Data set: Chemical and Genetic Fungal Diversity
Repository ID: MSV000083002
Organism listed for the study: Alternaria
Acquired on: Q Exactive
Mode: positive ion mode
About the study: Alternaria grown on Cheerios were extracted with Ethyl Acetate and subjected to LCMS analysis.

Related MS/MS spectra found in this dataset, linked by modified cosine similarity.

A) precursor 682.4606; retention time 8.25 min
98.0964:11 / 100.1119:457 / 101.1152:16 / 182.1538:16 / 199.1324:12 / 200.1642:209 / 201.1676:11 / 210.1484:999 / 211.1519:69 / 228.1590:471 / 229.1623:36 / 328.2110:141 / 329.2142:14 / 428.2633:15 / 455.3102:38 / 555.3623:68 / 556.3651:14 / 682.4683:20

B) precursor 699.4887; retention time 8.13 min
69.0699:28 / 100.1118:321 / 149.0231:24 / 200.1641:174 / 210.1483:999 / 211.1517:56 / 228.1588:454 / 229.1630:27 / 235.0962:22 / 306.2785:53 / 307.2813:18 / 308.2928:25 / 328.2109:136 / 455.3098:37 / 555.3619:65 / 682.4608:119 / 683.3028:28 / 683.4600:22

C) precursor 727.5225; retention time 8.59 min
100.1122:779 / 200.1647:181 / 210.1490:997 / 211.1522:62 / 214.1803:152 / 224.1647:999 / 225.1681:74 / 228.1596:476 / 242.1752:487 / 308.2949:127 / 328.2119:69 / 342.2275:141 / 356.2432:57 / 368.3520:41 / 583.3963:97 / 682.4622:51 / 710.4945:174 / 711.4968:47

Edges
B = A +H3N (17.0281)
C = B +C2H4 (28.0338)

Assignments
B: C36H63N3O9, seen as [M+NH4]+. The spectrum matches Enniatin A, CCC(C)C1C(=O)OC(C(C)C)C(=O)N(C)C(C(C)CC)C(=O)OC(C(C)C)C(=O)N(C)C(C(C)CC)C(=O)OC(C(C)C)C(=O)N1C (MSI level 2). Regioisomers cannot be ruled out by MS2.
A: [M+H]+, C36H63N3O9, CCC(C)C1C(=O)OC(C(C)C)C(=O)N(C)C(C(C)CC)C(=O)OC(C(C)C)C(=O)N(C)C(C(C)CC)C(=O)OC(C(C)C)C(=O)N1C, Enniatin A [level 2] Isomers are not excluded.
C: C38H71N4O9+; most likely C38H67N3O9 as [M+NH4]+. No structure assigned.
